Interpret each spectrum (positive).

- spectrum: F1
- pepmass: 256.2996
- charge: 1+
[144.1746, 14] [C9H22N+],
[145.1781, 1],
[186.2214, 1] [C12H28N+],
[256.2996, 100] [precursor]
Composition C17H38N+; not identified further. Likely class: Organonitrogen compounds. Observed at 10.8 min.

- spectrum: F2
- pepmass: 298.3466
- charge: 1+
[102.1281, 2] [C6H16N+],
[123.0922, 1],
[186.2215, 21] [C12H28N+],
[187.2248, 3],
[233.8996, 1],
[298.3465, 100] [precursor]
Composition C20H44N+; not identified further. Observed at 10.9 min.

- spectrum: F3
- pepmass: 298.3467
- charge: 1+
[102.1280, 2] [C6H16N+],
[186.2216, 23] [C12H28N+],
[187.2249, 3],
[214.2529, 1],
[298.3465, 100] [precursor]
Composition C20H44N+; not identified further. Likely class: Organonitrogen compounds. Observed at 10.8 min.

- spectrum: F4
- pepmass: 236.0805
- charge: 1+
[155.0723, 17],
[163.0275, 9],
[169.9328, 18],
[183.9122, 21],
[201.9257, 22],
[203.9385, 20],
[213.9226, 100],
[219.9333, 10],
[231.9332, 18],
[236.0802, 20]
No confident match or formula. Observed at 11.3 min.

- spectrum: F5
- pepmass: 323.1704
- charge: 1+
[101.0608, 4] [C5H9O2+],
[111.0443, 29] [C6H7O2+],
[129.0561, 10] [C6H9O3+],
[155.0701, 45],
[156.0752, 4],
[173.0809, 61],
[199.0983, 8],
[217.1068, 100] [C10H17O5+],
[218.1140, 15],
[261.1362, 5] [C12H21O6+]
Composition C14H27O8+; not identified further. Observed at 11.6 min.

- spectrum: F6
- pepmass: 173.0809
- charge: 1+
[83.0497, 22] [C5H7O+],
[101.0601, 28] [C5H9O2+],
[111.0443, 47] [C6H7O2+],
[114.0915, 27],
[129.0547, 31] [C6H9O3+],
[130.9664, 19],
[148.9770, 42],
[149.9404, 20],
[155.0702, 52],
[173.0807, 100]
Composition C8H13O4+; not identified further. May be an in-source fragment. Observed at 11.7 min.

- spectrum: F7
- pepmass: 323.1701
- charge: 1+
[111.0444, 28] [C6H7O2+],
[129.0562, 12] [C6H9O3+],
[155.0702, 55],
[156.0751, 4],
[173.0807, 66],
[174.0866, 6],
[199.0994, 11],
[217.1069, 100] [C10H17O5+],
[218.1142, 15],
[261.1371, 7] [C12H21O6+]
Composition C14H27O8+; not identified further. Observed at 11.2 min.

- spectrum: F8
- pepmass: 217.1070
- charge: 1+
[83.0498, 16] [C5H7O+],
[89.0602, 8] [C4H9O2+],
[101.0601, 13] [C5H9O2+],
[111.0443, 54] [C6H7O2+],
[129.0547, 19] [C6H9O3+],
[155.0702, 100],
[156.0736, 10],
[172.1334, 9],
[173.0808, 70],
[217.1066, 67] [precursor]
Composition C10H17O5+; not identified further. Observed at 11.0 min.

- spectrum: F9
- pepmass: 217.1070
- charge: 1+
[83.0497, 17] [C5H7O+],
[101.0601, 15] [C5H9O2+],
[111.0444, 53] [C6H7O2+],
[129.0547, 23] [C6H9O3+],
[155.0702, 100],
[155.9746, 9],
[156.0758, 10],
[173.0809, 71],
[199.0995, 9],
[217.1067, 77] [precursor]
Composition C10H17O5+; not identified further. Observed at 11.3 min.

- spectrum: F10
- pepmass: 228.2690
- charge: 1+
[90.9771, 3],
[91.9805, 1],
[116.1436, 23] [C7H18N+],
[117.1470, 2],
[228.2684, 100] [precursor]
Composition C15H34N+; not identified further. Likely class: Organonitrogen compounds. Observed at 10.8 min.

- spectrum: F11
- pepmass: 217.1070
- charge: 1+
[83.0498, 14] [C5H7O+],
[101.0602, 13] [C5H9O2+],
[111.0444, 50] [C6H7O2+],
[129.0547, 22] [C6H9O3+],
[155.0702, 100],
[155.9747, 16],
[156.0737, 11],
[173.0808, 67],
[199.0965, 10] [C10H15O4+],
[217.1066, 74] [precursor]
Composition C10H17O5+; not identified further. Observed at 11.1 min.

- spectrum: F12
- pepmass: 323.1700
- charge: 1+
[111.0457, 28] [C6H7O2+],
[129.0564, 8] [C6H9O3+],
[155.0702, 43],
[173.0807, 53],
[174.0862, 3],
[199.0994, 8],
[217.1070, 100] [C10H17O5+],
[218.1110, 13],
[261.1369, 8] [C12H21O6+]
Composition C14H27O8+; not identified further. Observed at 11.3 min.

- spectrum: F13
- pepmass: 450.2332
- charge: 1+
[83.0497, 5] [C5H7O+],
[111.0443, 11] [C6H7O2+],
[155.0701, 100],
[156.0758, 10],
[173.0833, 20],
[217.1066, 16] [C10H17O5+],
[389.1877, 8],
[433.1497, 4],
[433.2064, 80] [C20H33O10+],
[434.2099, 20]
Composition C20H36NO10+; not identified further. Likely class: Carboxylic acids and derivatives. Observed at 11.9 min.

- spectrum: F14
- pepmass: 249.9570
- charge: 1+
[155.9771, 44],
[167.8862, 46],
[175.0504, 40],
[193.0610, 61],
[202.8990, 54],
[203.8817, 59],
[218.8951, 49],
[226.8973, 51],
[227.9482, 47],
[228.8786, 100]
Unknown. Observed at 10.9 min.

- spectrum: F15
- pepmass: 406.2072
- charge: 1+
[155.0703, 100],
[156.0754, 7],
[173.0835, 37],
[203.1443, 5] [C14H19O+],
[217.1103, 22],
[334.8128, 7],
[335.8119, 5],
[345.1582, 9] [C16H25O8+],
[389.1803, 94] [C18H29O9+],
[390.1895, 17]
Composition C18H32NO9+; not identified further. Likely class: Carboxylic acids and derivatives. Observed at 11.4 min.

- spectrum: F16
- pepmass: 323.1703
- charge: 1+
[84.9610, 6],
[89.0611, 7] [C4H9O2+],
[111.0443, 28] [C6H7O2+],
[129.0563, 7] [C6H9O3+],
[155.0701, 43],
[173.0809, 54],
[199.0997, 9],
[217.1069, 100] [C10H17O5+],
[218.1105, 10],
[261.1335, 10] [C12H21O6+]
Composition C14H27O8+; not identified further. Observed at 11.1 min.

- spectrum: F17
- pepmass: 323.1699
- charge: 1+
[89.0608, 4] [C4H9O2+],
[111.0444, 28] [C6H7O2+],
[129.0562, 11] [C6H9O3+],
[155.0702, 46],
[156.0747, 6],
[173.0807, 56],
[199.0990, 10],
[217.1068, 100] [C10H17O5+],
[218.1137, 14],
[261.1364, 5] [C12H21O6+]
Composition C14H27O8+; not identified further. Likely class: Fatty Acyls. Observed at 11.7 min.

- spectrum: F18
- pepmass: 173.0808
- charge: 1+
[83.0497, 22] [C5H7O+],
[101.0601, 26] [C5H9O2+],
[111.0444, 45] [C6H7O2+],
[114.0915, 24],
[129.0547, 31] [C6H9O3+],
[130.9665, 13],
[148.9769, 35],
[149.9404, 17],
[155.0702, 47],
[173.0807, 100]
Composition C8H13O4+; not identified further. May be an in-source fragment. Observed at 11.9 min.

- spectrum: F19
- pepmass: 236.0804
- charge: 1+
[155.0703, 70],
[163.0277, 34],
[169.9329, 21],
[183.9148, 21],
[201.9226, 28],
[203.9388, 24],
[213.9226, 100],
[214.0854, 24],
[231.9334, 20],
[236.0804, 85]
Unassigned. Observed at 11.1 min.

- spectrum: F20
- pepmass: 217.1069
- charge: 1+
[83.0498, 12] [C5H7O+],
[101.0601, 13] [C5H9O2+],
[111.0443, 50] [C6H7O2+],
[129.0548, 21] [C6H9O3+],
[155.0702, 100],
[156.0737, 10],
[173.0808, 66],
[194.9435, 12],
[199.0966, 9] [C10H15O4+],
[217.1067, 71] [precursor]
Composition C10H17O5+; not identified further. Observed at 11.4 min.

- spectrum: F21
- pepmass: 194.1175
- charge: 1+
[89.0602, 6],
[109.9602, 3],
[135.0441, 54] [C8H7O2+],
[136.0475, 5],
[141.9703, 6],
[142.9781, 8],
[149.9635, 3],
[170.9731, 15],
[188.9247, 6],
[194.1175, 100] [precursor]
Composition C11H16NO2+; not identified further. Observed at 12.0 min.

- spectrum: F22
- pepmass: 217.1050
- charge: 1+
[83.0497, 15] [C5H7O+],
[89.0603, 9] [C4H9O2+],
[101.0600, 12] [C5H9O2+],
[111.0443, 48] [C6H7O2+],
[117.9599, 9],
[129.0547, 22] [C6H9O3+],
[155.0702, 100],
[172.1332, 19],
[173.0807, 67],
[199.0995, 9] [C10H15O4+]
Composition C10H17O5+; not identified further. Observed at 10.9 min.

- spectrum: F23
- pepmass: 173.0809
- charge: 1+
[83.0497, 23] [C5H7O+],
[101.0601, 29] [C5H9O2+],
[111.0443, 50] [C6H7O2+],
[114.0916, 27],
[129.0547, 35] [C6H9O3+],
[130.9665, 23],
[148.9769, 50],
[149.9405, 19],
[155.0702, 53],
[173.0807, 100]
Composition C8H13O4+; not identified further. May be an in-source fragment. Observed at 11.6 min.

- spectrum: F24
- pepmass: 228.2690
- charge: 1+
[110.0715, 1],
[116.1436, 27] [C7H18N+],
[117.1469, 2],
[147.0665, 2],
[187.0978, 2],
[188.0922, 1],
[188.1056, 3],
[228.2684, 100] [precursor]
Composition C15H34N+; not identified further. Likely class: Organonitrogen compounds. Observed at 10.7 min.

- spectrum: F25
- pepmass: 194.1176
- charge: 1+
[82.9346, 5],
[89.0602, 8],
[135.0440, 57] [C8H7O2+],
[136.0476, 5],
[141.9721, 10],
[142.9782, 15],
[149.9615, 7],
[170.9729, 22],
[188.9273, 8],
[194.1175, 100] [precursor]
Composition C11H16NO2+; not identified further. Observed at 11.7 min.

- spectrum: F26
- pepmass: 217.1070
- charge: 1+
[83.0498, 14] [C5H7O+],
[101.0601, 14] [C5H9O2+],
[111.0444, 54] [C6H7O2+],
[129.0548, 24] [C6H9O3+],
[155.0703, 100],
[155.9746, 14],
[156.0737, 11],
[173.0809, 73],
[199.0967, 9] [C10H15O4+],
[217.1067, 77] [precursor]
Composition C10H17O5+; not identified further. Observed at 11.2 min.

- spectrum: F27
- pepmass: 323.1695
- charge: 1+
[83.0503, 4] [C5H7O+],
[111.0444, 24] [C6H7O2+],
[129.0564, 13] [C6H9O3+],
[155.0701, 51],
[156.0755, 8],
[173.0808, 55],
[199.0992, 13],
[217.1068, 100] [C10H17O5+],
[218.1133, 13],
[261.1332, 6] [C12H21O6+]
Composition C14H27O8+; not identified further. Likely class: Fatty Acyls. Observed at 11.8 min.

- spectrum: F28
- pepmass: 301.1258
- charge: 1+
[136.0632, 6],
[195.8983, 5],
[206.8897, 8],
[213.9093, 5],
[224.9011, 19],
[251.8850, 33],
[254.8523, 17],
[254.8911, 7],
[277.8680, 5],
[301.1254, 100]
No confident match or formula. Observed at 11.7 min.

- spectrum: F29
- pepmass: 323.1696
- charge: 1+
[111.0443, 26] [C6H7O2+],
[129.0563, 9] [C6H9O3+],
[155.0701, 48],
[156.0750, 4],
[173.0833, 64],
[174.0860, 3],
[199.0994, 9],
[217.1069, 100] [C10H17O5+],
[218.1102, 15],
[261.1374, 8]
Composition C14H27O8+; not identified further. Observed at 11.9 min.

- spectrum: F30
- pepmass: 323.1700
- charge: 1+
[111.0457, 30] [C6H7O2+],
[129.0564, 10] [C6H9O3+],
[155.0702, 52],
[156.0751, 4],
[173.0809, 59],
[199.0999, 9],
[217.1070, 100] [C10H17O5+],
[218.1137, 13],
[261.1366, 10] [C12H21O6+]
Composition C14H27O8+; not identified further. Observed at 11.5 min.

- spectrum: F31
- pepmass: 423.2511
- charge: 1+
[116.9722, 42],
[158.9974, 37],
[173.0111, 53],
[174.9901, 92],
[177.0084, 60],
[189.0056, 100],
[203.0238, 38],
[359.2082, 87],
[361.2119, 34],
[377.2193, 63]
Unknown. Observed at 10.9 min.

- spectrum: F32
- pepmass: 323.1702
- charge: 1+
[89.0607, 4],
[111.0444, 31] [C6H7O2+],
[129.0564, 10] [C6H9O3+],
[155.0724, 45],
[173.0809, 58],
[174.0855, 4],
[199.0997, 7],
[217.1070, 100] [C10H17O5+],
[218.1103, 13],
[261.1380, 7]
Composition C14H27O8+; not identified further. Likely class: Fatty Acyls. Observed at 11.4 min.

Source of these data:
Sample origin: Homo sapiens
Mass spectrometer: Q Exactive
Study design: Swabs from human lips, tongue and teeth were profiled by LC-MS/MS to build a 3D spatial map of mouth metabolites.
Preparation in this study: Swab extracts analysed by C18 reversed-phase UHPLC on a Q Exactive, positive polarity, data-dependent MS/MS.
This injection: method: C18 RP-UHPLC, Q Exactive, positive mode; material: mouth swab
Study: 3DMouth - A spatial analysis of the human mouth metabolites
Tags: Human, Swab, Mouth, Teeth
Repository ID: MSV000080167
